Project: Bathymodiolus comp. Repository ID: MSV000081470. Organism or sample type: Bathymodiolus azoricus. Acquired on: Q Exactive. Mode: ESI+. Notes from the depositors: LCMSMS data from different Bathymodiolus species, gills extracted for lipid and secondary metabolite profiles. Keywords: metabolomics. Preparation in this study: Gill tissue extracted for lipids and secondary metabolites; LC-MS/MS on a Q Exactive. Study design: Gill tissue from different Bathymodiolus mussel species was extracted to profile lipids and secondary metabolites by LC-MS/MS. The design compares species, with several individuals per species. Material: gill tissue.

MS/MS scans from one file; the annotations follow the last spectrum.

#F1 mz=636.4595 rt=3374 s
(560.412, 11); (496.445, 11); (495.440, 60) "C31H59O4+"; (440.770, 8); (354.209, 66); (328.193, 9); (280.264, 14) "C18H34NO+"; (263.256, 16); (262.253, 100) "C18H32N+"; (211.206, 22) "C14H27O+"; (123.117, 10) "C9H15+"; (109.101, 13) "C8H13+"; (97.101, 8) "C7H13+"; (95.086, 28) "C7H11+"; (90.977, 9); (85.102, 17) "C6H13+"; (83.086, 10) "C6H11+"; (81.070, 15) "C6H9+"; (71.086, 20) "C5H11+"; (69.070, 9) "C5H9+"; (67.055, 10) "C5H7+"; (57.071, 20) "C4H9+"
#F2 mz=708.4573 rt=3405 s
(708.457, 23) "C37H68NNaO8P+ precursor"; (568.444, 4); (567.438, 62) "C35H60NaO4+"; (552.387, 4); (546.460, 12); (545.457, 63); (476.315, 5) "C24H47NO6P+"; (411.192, 6) "C19H33NaO6P+"; (164.008, 100) "C2H8NNaO4P+"; (135.117, 5) "C10H15+"; (123.117, 5) "C9H15+"; (120.966, 86); (109.101, 13) "C8H13+"; (97.102, 5) "C7H13+"; (95.086, 19) "C7H11+"; (86.097, 4); (83.086, 6) "C6H11+"; (81.070, 6) "C6H9+"; (69.070, 4); (67.055, 4) "C5H7+"; (59.050, 6) "C3H7O+"; (57.071, 5) "C4H9+"
#F3 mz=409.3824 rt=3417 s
(409.383, 39) "C30H49+ precursor"; (217.195, 37) "C16H25+"; (205.195, 44) "C15H25+"; (203.180, 49) "C15H23+"; (191.179, 96) "C14H23+"; (189.164, 18) "C14H21+"; (163.148, 23) "C12H19+"; (161.133, 20) "C12H17+"; (149.132, 100) "C11H17+"; (147.117, 22) "C11H15+"; (137.133, 30) "C10H17+"; (135.117, 62) "C10H15+"; (123.117, 49) "C9H15+"; (121.101, 48) "C9H13+"; (109.102, 98) "C8H13+"; (107.086, 32) "C8H11+"; (97.102, 17) "C7H13+"; (95.086, 90) "C7H11+"; (86.097, 26); (83.086, 20) "C6H11+"; (81.071, 44) "C6H9+"; (69.071, 30) "C5H9+"
#F4 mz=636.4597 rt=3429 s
(496.441, 16); (495.440, 100); (494.429, 5); (285.242, 5); (211.206, 24) "C14H27O+"; (137.133, 6) "C10H17+"; (123.117, 8) "C9H15+"; (111.117, 5) "C8H15+"; (109.101, 26) "C8H13+"; (97.102, 9) "C7H13+"; (95.086, 33) "C7H11+"; (90.977, 24); (89.060, 5); (85.102, 20) "C6H13+"; (83.086, 10) "C6H11+"; (81.070, 19) "C6H9+"; (71.086, 31) "C5H11+"; (69.070, 5) "C5H9+"; (67.055, 15) "C5H7+"; (59.050, 6) "C3H7O+"; (57.071, 34) "C4H9+"; (57.034, 5) "C3H5O+"
#F5 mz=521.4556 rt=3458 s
(521.456, 30) "C33H61O4+ precursor"; (237.221, 15); (211.205, 20) "C14H27O+"; (149.132, 12) "C11H17+"; (137.132, 20) "C10H17+"; (135.117, 33) "C10H15+"; (123.117, 33) "C9H15+"; (121.101, 39) "C9H13+"; (111.117, 26) "C8H15+"; (109.101, 49) "C8H13+"; (107.086, 12) "C8H11+"; (97.102, 47) "C7H13+"; (95.086, 100) "C7H11+"; (93.070, 15) "C7H9+"; (85.102, 43) "C6H13+"; (83.086, 49) "C6H11+"; (81.070, 80) "C6H9+"; (71.086, 69) "C5H11+"; (69.071, 63) "C5H9+"; (67.055, 47) "C5H7+"; (57.071, 87) "C4H9+"; (55.055, 21) "C4H7+"
#F6 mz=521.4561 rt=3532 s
(521.456, 30) "C33H61O4+ precursor"; (237.221, 14) "C16H29O+"; (211.206, 18) "C14H27O+"; (149.132, 13) "C11H17+"; (137.132, 18) "C10H17+"; (135.117, 32) "C10H15+"; (123.117, 30) "C9H15+"; (121.101, 37) "C9H13+"; (111.117, 29) "C8H15+"; (109.101, 48) "C8H13+"; (107.086, 12) "C8H11+"; (97.102, 45) "C7H13+"; (95.086, 100) "C7H11+"; (93.070, 16) "C7H9+"; (85.102, 39) "C6H13+"; (83.086, 52) "C6H11+"; (81.070, 72) "C6H9+"; (71.086, 68) "C5H11+"; (69.071, 62) "C5H9+"; (67.055, 42) "C5H7+"; (57.071, 73) "C4H9+"; (55.055, 19) "C4H7+"
#F7 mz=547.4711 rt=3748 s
(547.475, 27) "C35H63O4+ precursor"; (237.221, 27) "C16H29O+"; (219.211, 20) "C16H27+"; (149.132, 28) "C11H17+"; (137.132, 22) "C10H17+"; (135.117, 66) "C10H15+"; (123.117, 31) "C9H15+"; (121.101, 78) "C9H13+"; (111.117, 22) "C8H15+"; (109.101, 39) "C8H13+"; (107.086, 24) "C8H11+"; (97.102, 62) "C7H13+"; (95.086, 82) "C7H11+"; (93.070, 30) "C7H9+"; (83.086, 92) "C6H11+"; (81.070, 100) "C6H9+"; (79.055, 15) "C6H7+"; (71.086, 13) "C5H11+"; (69.071, 79) "C5H9+"; (67.055, 59) "C5H7+"; (57.071, 21) "C4H9+"; (55.055, 29) "C4H7+"
#F8 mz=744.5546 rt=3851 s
(571.469, 3); (549.486, 2); (479.331, 2); (478.328, 5); (477.317, 2); (476.312, 7); (185.077, 5); (184.073, 100) "C5H15NO4P+"; (146.982, 11); (125.000, 2); (121.101, 2); (104.107, 4) "C5H14NO+"; (95.086, 3); (86.097, 17) "C5H12N+"; (83.086, 3); (81.070, 3); (69.071, 3)

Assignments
F1 (636.4595): Level 3: PE 28:0 | C33H66NO8P | [M+H]+.
F2 (708.4573): Ion C37H68NNaO8P+, likely [M+Na]+ of C37H68NO8P; structure open. Likely class: Glycerophospholipids.
F3 (409.3824): Formula only (level 4): ion C30H49+; adduct uncertain.
F4 (636.4597): Level 3: PE 28:0 | C33H66NO8P | [M+H]+.
F5 (521.4556): The ion is C33H61O4+. Likely class: Glycerolipids.
F6 (521.4561): The ion is C33H61O4+. Likely class: Glycerolipids.
F7 (547.4711): Ion C35H63O4+, likely [M+H-H2O]+ of C35H64O5; structure open. Likely class: Glycerolipids.
F8 (744.5546): Ion C41H79NO8P+, likely [M+H]+ of C41H78NO8P; structure open.
